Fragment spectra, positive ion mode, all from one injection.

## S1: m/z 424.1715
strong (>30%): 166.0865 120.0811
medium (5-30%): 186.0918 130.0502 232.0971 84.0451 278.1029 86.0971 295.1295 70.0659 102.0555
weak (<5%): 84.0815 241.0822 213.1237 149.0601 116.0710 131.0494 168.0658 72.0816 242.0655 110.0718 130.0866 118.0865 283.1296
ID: Likely formula C19H25N3O8 ([M+H]+, ion C19H26N3O8+). Estimated probability 0.99. Retention time: 567 s.
Chance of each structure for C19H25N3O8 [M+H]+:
  NC(CCC(=O)NC(CCC(=O)NC(Cc1ccccc1)C(=O)O)C(=O)O)C(=O)O (in silico) 17%
  NC(CCC(=O)NC(CCC(=O)O)C(=O)NC(Cc1ccccc1)C(=O)O)C(=O)O (in silico) 3%
  something else 80%
Fragment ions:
  m/z 295.1295 C14H19N2O5+
  m/z 278.1029 C14H16NO5+
  m/z 241.0822 C10H13N2O5+
  m/z 232.0971 C13H14NO3+
  m/z 213.1237 C10H17N2O3+
  m/z 186.0918 C12H12NO+
  m/z 166.0865 C9H12NO2+
  m/z 149.0601 C9H9O2+
  m/z 130.0502 C5H8NO3+
  m/z 120.0811 C8H10N+
  m/z 102.0555 C4H8NO2+
  m/z 86.0971 C5H12N+
  m/z 84.0815 C5H10N+
  m/z 84.0451 C4H6NO+
  m/z 70.0659 C4H8N+

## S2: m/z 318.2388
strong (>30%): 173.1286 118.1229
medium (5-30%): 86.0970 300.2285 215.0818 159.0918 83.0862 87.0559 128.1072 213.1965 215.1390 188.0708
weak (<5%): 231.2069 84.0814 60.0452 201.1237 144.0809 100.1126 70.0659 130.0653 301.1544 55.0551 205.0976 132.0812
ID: Likely formula C15H31N3O4 ([M+H]+, ion C15H32N3O4+). Estimated probability 0.87. Retention time: 561 s.
Fragment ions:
  m/z 300.2285 C15H30N3O3+ (H2O lost)
  m/z 231.2069 C12H27N2O2+ (C3H5NO2 lost)
  m/z 215.1390 C10H19N2O3+
  m/z 213.1965 C12H25N2O+
  m/z 201.1237 C9H17N2O3+
  m/z 173.1286 C8H17N2O2+
  m/z 159.0918 C10H11N2+
  m/z 144.0809 C10H10N+
  m/z 128.1072 C7H14NO+
  m/z 118.1229 C6H16NO+
  m/z 87.0559 C3H7N2O+
  m/z 86.0970 C5H12N+
  m/z 84.0814 C5H10N+
  m/z 83.0862 C6H11+
  m/z 60.0452 C2H6NO+

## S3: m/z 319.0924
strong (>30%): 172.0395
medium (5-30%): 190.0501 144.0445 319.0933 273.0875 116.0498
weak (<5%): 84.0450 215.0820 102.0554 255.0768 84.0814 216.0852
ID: Likely formula C15H14N2O6 ([M+H]+, ion C15H15N2O6+). Estimated probability 0.99. Retention time: 569 s.
Chance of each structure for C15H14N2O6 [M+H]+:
  N#CC(=Cc1ccc(O)cc1)C(=O)NC(CCC(=O)O)C(=O)O (in silico) 12%
  O=C(O)CCC(NC(=O)c1cc(=O)[nH]c2ccccc12)C(=O)O (in silico) 7%
  something else 81%
Fragment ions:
  m/z 319.0933 precursor
  m/z 273.0875 C14H13N2O4+ (CH2O2 lost)
  m/z 190.0501 C10H8NO3+
  m/z 172.0395 C10H6NO2+
  m/z 144.0445 C9H6NO+
  m/z 116.0498 C8H6N+

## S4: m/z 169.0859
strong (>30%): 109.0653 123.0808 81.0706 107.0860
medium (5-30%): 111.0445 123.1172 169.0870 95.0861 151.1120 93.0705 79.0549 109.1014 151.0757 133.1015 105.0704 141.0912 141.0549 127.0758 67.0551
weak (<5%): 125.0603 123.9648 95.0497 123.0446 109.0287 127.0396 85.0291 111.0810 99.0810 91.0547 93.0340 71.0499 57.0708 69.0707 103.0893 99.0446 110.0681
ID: Composition C9H13O3+; not identified further. Possibly formed in the source. Estimated probability 0.99. Retention time: 559 s.
Fragment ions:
  m/z 169.0870 precursor
  m/z 151.0757 C9H11O2+ (H2O lost)
  m/z 141.0912 C8H13O2+ (CO lost)
  m/z 141.0549 C7H9O3+ (C2H4 lost)
  m/z 127.0758 C7H11O2+ (C2H2O lost)
  m/z 125.0603 C7H9O2+ (C2H4O lost)
  m/z 123.0808 C8H11O+ (CH2O2 lost)
  m/z 123.0446 C7H7O2+ (C2H6O lost)
  m/z 111.0445 C6H7O2+ (C3H6O lost)
  m/z 109.0653 C7H9O+ (C2H4O2 lost)
  m/z 109.0287 C6H5O2+ (C3H8O lost)
  m/z 107.0860 C8H11+ (CH2O3 lost)
  m/z 105.0704 C8H9+ (CH2O2 + H2O lost)
  m/z 95.0861 C7H11+ (C2H2O3 lost)
  m/z 95.0497 C6H7O+ (C3H6O2 lost)
  m/z 93.0705 C7H9+ (C2H4O3 lost)
  m/z 81.0706 C6H9+ (C3H4O3 lost)
  m/z 79.0549 C6H7+ (C3H6O3 lost)
  m/z 67.0551 C5H7+

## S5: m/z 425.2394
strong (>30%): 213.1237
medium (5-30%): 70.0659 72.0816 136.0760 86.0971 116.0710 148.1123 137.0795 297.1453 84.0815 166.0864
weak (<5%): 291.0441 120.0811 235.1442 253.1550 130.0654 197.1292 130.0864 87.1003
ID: Composition C20H33N4O6+; not identified further. Likely class: Polypeptides. Estimated probability 0.99. Retention time: 570 s.
Fragment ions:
  m/z 297.1453 C14H21N2O5+
  m/z 213.1237 C10H17N2O3+
  m/z 166.0864 C9H12NO2+
  m/z 148.1123 C10H14N+
  m/z 136.0760 C8H10NO+
  m/z 116.0710 C5H10NO2+
  m/z 86.0971 C5H12N+
  m/z 84.0815 C5H10N+
  m/z 72.0816 C4H10N+
  m/z 70.0659 C4H8N+

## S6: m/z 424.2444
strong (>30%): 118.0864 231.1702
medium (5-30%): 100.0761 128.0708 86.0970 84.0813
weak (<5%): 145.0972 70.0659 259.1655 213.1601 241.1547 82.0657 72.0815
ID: Likely formula C21H33N3O6 ([M+H]+, ion C21H34N3O6+). Likely class: Carboxylic acids and derivatives. Estimated probability 0.98. Retention time: 553 s.
Fragment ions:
  m/z 231.1702 C11H23N2O3+
  m/z 145.0972 C6H13N2O2+
  m/z 128.0708 C6H10NO2+
  m/z 118.0864 C5H12NO2+
  m/z 100.0761 C5H10NO+
  m/z 86.0970 C5H12N+
  m/z 84.0813 C5H10N+

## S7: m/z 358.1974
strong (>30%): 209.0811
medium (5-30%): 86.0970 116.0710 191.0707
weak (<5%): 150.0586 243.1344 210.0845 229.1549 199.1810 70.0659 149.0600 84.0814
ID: Likely formula C16H27N3O6 ([M+H]+, ion C16H28N3O6+). Estimated probability 0.98. Retention time: 565 s.
Fragment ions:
  m/z 209.0811 C11H13O4+
  m/z 191.0707 C11H11O3+
  m/z 116.0710 C5H10NO2+
  m/z 86.0970 C5H12N+

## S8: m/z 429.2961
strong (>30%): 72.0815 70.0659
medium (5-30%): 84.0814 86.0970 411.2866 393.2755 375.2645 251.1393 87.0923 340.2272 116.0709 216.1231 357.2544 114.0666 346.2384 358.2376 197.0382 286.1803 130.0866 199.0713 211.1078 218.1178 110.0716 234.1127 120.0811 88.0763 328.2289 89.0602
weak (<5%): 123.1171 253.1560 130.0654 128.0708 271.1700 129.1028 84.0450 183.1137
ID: Likely formula C22H40N2O6 ([M+H]+, ion C22H41N2O6+). Estimated probability 0.81. Retention time: 568 s.
Fragment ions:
  m/z 411.2866 C22H39N2O5+ (H2O lost)
  m/z 393.2755 C22H37N2O4+ (2 H2O lost)
  m/z 375.2645 C22H35N2O3+ (3 H2O lost)
  m/z 358.2376 C22H32NO3+ (H9NO3 lost)
  m/z 357.2544 C22H33N2O2+ (H8O4 lost)
  m/z 346.2384 C21H32NO3+ (CH9NO3 lost)
  m/z 340.2272 C22H30NO2+ (H11NO4 lost)
  m/z 328.2289 C21H30NO2+
  m/z 253.1560 C13H21N2O3+
  m/z 234.1127 C13H16NO3+
  m/z 218.1178 C13H16NO2+
  m/z 216.1231 C10H18NO4+
  m/z 211.1078 C10H15N2O3+
  m/z 199.0713 C8H11N2O4+
  m/z 183.1137 C9H15N2O2+
  m/z 130.0866 C6H12NO2+
  m/z 130.0654 C9H8N+
  m/z 129.1028 C6H13N2O+
  m/z 128.0708 C6H10NO2+
  m/z 123.1171 C9H15+
  m/z 120.0811 C8H10N+
  m/z 116.0709 C5H10NO2+
  m/z 88.0763 C4H10NO+
  m/z 87.0923 C4H11N2+
  m/z 86.0970 C5H12N+
  m/z 84.0814 C5H10N+
  m/z 84.0450 C4H6NO+
  m/z 72.0815 C4H10N+
  m/z 70.0659 C4H8N+

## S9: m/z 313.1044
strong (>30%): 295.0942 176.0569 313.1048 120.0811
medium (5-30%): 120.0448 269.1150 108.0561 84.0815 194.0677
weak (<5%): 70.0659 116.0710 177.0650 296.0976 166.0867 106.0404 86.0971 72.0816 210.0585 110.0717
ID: C14H12N6O3, seen as [M+H]+. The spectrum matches Pteroic acid, Nc1nc(=O)c2nc(CNc3ccc(C(=O)O)cc3)cnc2[nH]1 (MSI level 2). Retention time: 565 s.
Fragment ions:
  m/z 313.1048 precursor
  m/z 295.0942 C14H11N6O2+ (H2O lost)
  m/z 269.1150 C13H13N6O+ (CO2 lost)
  m/z 194.0677 C7H8N5O2+
  m/z 176.0569 C7H6N5O+ (piece *Cc1cnc2[nH]c(N)nc(=O)c2n1)
  m/z 120.0448 C7H6NO+
  m/z 108.0561 C5H6N3+
  m/z 106.0404 C5H4N3+

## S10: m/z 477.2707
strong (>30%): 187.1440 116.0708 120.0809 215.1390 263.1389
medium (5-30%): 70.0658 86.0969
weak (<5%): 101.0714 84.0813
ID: Likely formula C24H36N4O6 ([M+H]+, ion C24H37N4O6+). Estimated probability 0.99. Retention time: 562 s.
Chance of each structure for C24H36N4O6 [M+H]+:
  CCC(C)C(NC(=O)C(N)C(C)O)C(=O)NC(Cc1ccccc1)C(=O)N1CCCC1C(=O)O (in silico) 19%
  CC(C)CC(NC(=O)C(N)C(C)O)C(=O)NC(Cc1ccccc1)C(=O)N1CCCC1C(=O)O (in silico) 3%
  something else 78%
Fragment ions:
  m/z 263.1389 C14H19N2O3+
  m/z 215.1390 C10H19N2O3+
  m/z 187.1440 C9H19N2O2+
  m/z 120.0809 C8H10N+
  m/z 116.0708 C5H10NO2+
  m/z 101.0714 C4H9N2O+
  m/z 86.0969 C5H12N+
  m/z 70.0658 C4H8N+

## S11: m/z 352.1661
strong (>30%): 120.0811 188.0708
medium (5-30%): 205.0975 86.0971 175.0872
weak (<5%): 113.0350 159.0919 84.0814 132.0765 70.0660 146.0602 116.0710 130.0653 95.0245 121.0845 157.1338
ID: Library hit: H-phe-trp-oh; C20H21N3O3; [M+H]+; C(c1ccccc1)C(N)C(=O)NC(Cc1c[nH]c2ccccc12)C(=O)O. Retention time: 566 s.
Fragment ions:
  m/z 205.0975 C11H13N2O2+ (piece *NC(Cc1c[nH]c2ccccc12)C(=O)O)
  m/z 188.0708 C11H10NO2+ (piece *C(Cc1c[nH]c2ccccc12)C(=O)O)
  m/z 175.0872 C10H11N2O+
  m/z 159.0919 C10H11N2+ tryptophan immonium
  m/z 146.0602 C9H8NO+
  m/z 132.0765 C4H10N3O2+
  m/z 130.0653 C9H8N+ indolylmethyl (quinolinium)
  m/z 120.0811 C8H10N+ phenylalanine immonium
  m/z 116.0710 C5H10NO2+
  m/z 86.0971 C5H12N+
  m/z 84.0814 C5H10N+
  m/z 70.0660 C4H8N+

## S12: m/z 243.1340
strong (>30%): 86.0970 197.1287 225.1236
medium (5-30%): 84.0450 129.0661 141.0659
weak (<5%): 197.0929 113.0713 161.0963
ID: Likely formula C11H18N2O4 ([M+H]+, ion C11H19N2O4+). Estimated probability 0.84. Retention time: 569 s.
Chance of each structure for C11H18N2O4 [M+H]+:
  3-(5-butan-2-yl-3,6-dioxopiperazin-2-yl)propanoic acid, CCC(C)C1NC(=O)C(CCC(=O)O)NC1=O 7%
  PyroglutamylIsoleucine, CCC(C)C(NC(=O)C1CCC(=O)N1)C(=O)O 6%
  Pyroglutamylleucine, CC(C)CC(NC(=O)C1CCC(=O)N1)C(=O)O 5%
  something else 82%
Fragment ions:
  m/z 225.1236 C11H17N2O3+ (H2O lost)
  m/z 197.1287 C10H17N2O2+ (CH2O2 lost)
  m/z 197.0929 C9H13N2O3+ (C2H6O lost)
  m/z 141.0659 C6H9N2O2+
  m/z 129.0661 C5H9N2O2+
  m/z 86.0970 C5H12N+
  m/z 84.0450 C4H6NO+

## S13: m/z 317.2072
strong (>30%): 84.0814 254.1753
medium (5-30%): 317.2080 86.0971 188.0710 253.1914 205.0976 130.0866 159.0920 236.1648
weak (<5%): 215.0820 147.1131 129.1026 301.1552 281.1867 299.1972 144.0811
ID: Likely formula C15H28N2O5 ([M+H]+, ion C15H29N2O5+). Estimated probability 0.99. Retention time: 556 s.
Chance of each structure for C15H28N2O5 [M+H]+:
  9-[[(5S)-5-amino-5-carboxypentyl]amino]-9-oxononanoic acid, NC(CCCCNC(=O)CCCCCCCC(=O)O)C(=O)O 19%
  9-[[(1S)-5-amino-1-carboxypentyl]amino]-9-oxononanoic acid, NCCCCC(NC(=O)CCCCCCCC(=O)O)C(=O)O (in silico) 6%
  something else 75%
Fragment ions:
  m/z 317.2080 precursor
  m/z 254.1753 C14H24NO3+ (CH5NO2 lost)
  m/z 253.1914 C14H25N2O2+ (CH2O2 + H2O lost)
  m/z 236.1648 C14H22NO2+ (CH7NO3 lost)
  m/z 159.0920 C10H11N2+
  m/z 147.1131 C6H15N2O2+
  m/z 130.0866 C6H12NO2+
  m/z 129.1026 C6H13N2O+
  m/z 86.0971 C5H12N+
  m/z 84.0814 C5H10N+

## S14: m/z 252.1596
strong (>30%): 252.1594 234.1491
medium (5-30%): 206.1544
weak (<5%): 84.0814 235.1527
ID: Likely formula C14H21NO3 ([M+H]+, ion C14H22NO3+). Estimated probability 0.92. Retention time: 565 s.
Chance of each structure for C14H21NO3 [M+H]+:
  CC(C)CC(NCCc1ccc(O)cc1)C(=O)O 10%
  8-(5-hydroxy-6-methyl-2-pyridinyl)octanoic acid, Cc1nc(CCCCCCCC(=O)O)ccc1O 6%
  2-[(2-hydroxy-2-phenylethyl)amino]-4-methylpentanoic acid, CC(C)CC(NCC(O)c1ccccc1)C(=O)O 5%
  something else 79%
Fragment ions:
  m/z 252.1594 precursor
  m/z 234.1491 C14H20NO2+ (H2O lost)
  m/z 206.1544 C13H20NO+ (CH2O2 lost)
  m/z 84.0814 C5H10N+

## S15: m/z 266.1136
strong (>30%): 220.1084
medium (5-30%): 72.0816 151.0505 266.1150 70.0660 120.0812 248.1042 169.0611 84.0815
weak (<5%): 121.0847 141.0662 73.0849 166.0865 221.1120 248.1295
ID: Likely formula C12H15N3O4 ([M+H]+, ion C12H16N3O4+). Likely class: Carboxylic acids and derivatives. Estimated probability 0.98. Retention time: 566 s.
Fragment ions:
  m/z 266.1150 precursor
  m/z 248.1042 C12H14N3O3+ (H2O lost)
  m/z 220.1084 C11H14N3O2+ (CH2O2 lost)
  m/z 169.0611 C7H9N2O3+ (C5H7NO lost)
  m/z 166.0865 C9H12NO2+
  m/z 151.0505 C7H7N2O2+
  m/z 141.0662 C6H9N2O2+
  m/z 120.0812 C8H10N+
  m/z 84.0815 C5H10N+
  m/z 72.0816 C4H10N+
  m/z 70.0660 C4H8N+

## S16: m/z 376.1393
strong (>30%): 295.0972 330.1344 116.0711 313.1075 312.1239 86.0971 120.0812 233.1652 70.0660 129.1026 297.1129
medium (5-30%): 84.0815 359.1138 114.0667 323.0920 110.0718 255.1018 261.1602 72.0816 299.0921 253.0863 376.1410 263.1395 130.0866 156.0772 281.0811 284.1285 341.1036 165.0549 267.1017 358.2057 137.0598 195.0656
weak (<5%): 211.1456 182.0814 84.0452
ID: Composition C19H22NO7+; not identified further. Estimated probability 0.98. Retention time: 553 s.
Fragment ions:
  m/z 376.1410 precursor
  m/z 359.1138 C19H19O7+ (NH3 lost)
  m/z 341.1036 C19H17O6+ (H2O + NH3 lost)
  m/z 330.1344 C18H20NO5+ (CH2O2 lost)
  m/z 323.0920 C19H15O5+ (2 H2O + NH3 lost)
  m/z 313.1075 C18H17O5+ (CH5NO2 lost)
  m/z 312.1239 C18H18NO4+ (CH2O2 + H2O lost)
  m/z 299.0921 C17H15O5+ (C2H7NO2 lost)
  m/z 297.1129 C18H17O4+ (CH5NO3 lost)
  m/z 295.0972 C18H15O4+ (CH7NO3 lost)
  m/z 284.1285 C17H18NO3+ (C2H4O4 lost)
  m/z 281.0811 C17H13O4+ (C2H9NO3 lost)
  m/z 267.1017 C17H15O3+
  m/z 255.1018 C16H15O3+
  m/z 253.0863 C16H13O3+
  m/z 195.0656 C10H11O4+
  m/z 182.0814 C9H12NO3+
  m/z 165.0549 C9H9O3+
  m/z 137.0598 C8H9O2+
  m/z 130.0866 C6H12NO2+
  m/z 120.0812 C8H10N+
  m/z 116.0711 C5H10NO2+
  m/z 86.0971 C5H12N+
  m/z 84.0815 C5H10N+
  m/z 84.0452 C4H6NO+
  m/z 72.0816 C4H10N+
  m/z 70.0660 C4H8N+

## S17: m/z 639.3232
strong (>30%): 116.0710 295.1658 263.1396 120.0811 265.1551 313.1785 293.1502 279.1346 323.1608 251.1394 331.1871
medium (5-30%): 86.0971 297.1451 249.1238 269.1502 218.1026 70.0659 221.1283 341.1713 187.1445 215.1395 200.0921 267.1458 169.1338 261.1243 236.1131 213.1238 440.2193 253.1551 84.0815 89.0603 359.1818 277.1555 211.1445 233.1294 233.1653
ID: Likely formula C30H46N4O11 ([M+H]+, ion C30H47N4O11+). Likely class: Carboxylic acids and derivatives. Estimated probability 0.96. Retention time: 557 s.
Chance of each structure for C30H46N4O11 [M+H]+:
  CC(C)CC(NC(=O)C(NCC(=O)C(O)C(O)C(O)CO)C(C)O)C(=O)NC(Cc1ccccc1)C(=O)N1CCCC1C(=O)O (in silico) 18%
  something else 82%
Fragment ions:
  m/z 359.1818 C16H27N2O7+
  m/z 341.1713 C16H25N2O6+
  m/z 331.1871 C15H27N2O6+
  m/z 323.1608 C16H23N2O5+
  m/z 313.1785 C15H25N2O5+
  m/z 297.1451 C14H21N2O5+
  m/z 295.1658 C15H23N2O4+
  m/z 293.1502 C15H21N2O4+
  m/z 279.1346 C14H19N2O4+
  m/z 277.1555 C15H21N2O3+
  m/z 269.1502 C13H21N2O4+
  m/z 265.1551 C14H21N2O3+
  m/z 263.1396 C14H19N2O3+
  m/z 261.1243 C14H17N2O3+
  m/z 253.1551 C13H21N2O3+
  m/z 251.1394 C13H19N2O3+
  m/z 249.1238 C13H17N2O3+
  m/z 236.1131 C9H18NO6+
  m/z 233.1653 C14H21N2O+
  m/z 233.1294 C13H17N2O2+
  m/z 221.1283 C12H17N2O2+
  m/z 218.1026 C9H16NO5+
  m/z 215.1395 C10H19N2O3+
  m/z 213.1238 C10H17N2O3+
  m/z 211.1445 C11H19N2O2+
  m/z 200.0921 C9H14NO4+
  m/z 187.1445 C9H19N2O2+
  m/z 169.1338 C9H17N2O+
  m/z 120.0811 C8H10N+
  m/z 116.0710 C5H10NO2+
  m/z 89.0603 C4H9O2+
  m/z 86.0971 C5H12N+
  m/z 84.0815 C5H10N+
  m/z 70.0659 C4H8N+

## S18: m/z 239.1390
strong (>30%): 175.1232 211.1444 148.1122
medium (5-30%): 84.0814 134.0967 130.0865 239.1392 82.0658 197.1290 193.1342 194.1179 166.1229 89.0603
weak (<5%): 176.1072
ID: Ion formula probably C12H19N2O3+. Estimated probability 0.82. Retention time: 559 s.
Fragment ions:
  m/z 239.1392 precursor
  m/z 211.1444 C11H19N2O2+ (CO lost)
  m/z 197.1290 C10H17N2O2+ (C2H2O lost)
  m/z 194.1179 C11H16NO2+ (CH3NO lost)
  m/z 193.1342 C11H17N2O+ (CH2O2 lost)
  m/z 176.1072 C11H14NO+ (CH5NO2 lost)
  m/z 175.1232 C11H15N2+ (CH2O2 + H2O lost)
  m/z 166.1229 C10H16NO+ (C2H3NO2 lost)
  m/z 148.1122 C10H14N+ (C2H5NO3 lost)
  m/z 134.0967 C9H12N+
  m/z 130.0865 C6H12NO2+
  m/z 84.0814 C5H10N+
  m/z 82.0658 C5H8N+

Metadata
Species: Mus musculus
Acquired on: Q-Exactive
Study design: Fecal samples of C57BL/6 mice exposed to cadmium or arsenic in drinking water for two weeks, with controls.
Time: 2 weeks exposure
Method: nanoLC Q-Exactive positive DDA
Strain: C57BL/6
Material: feces
Medium: drinking water
Project: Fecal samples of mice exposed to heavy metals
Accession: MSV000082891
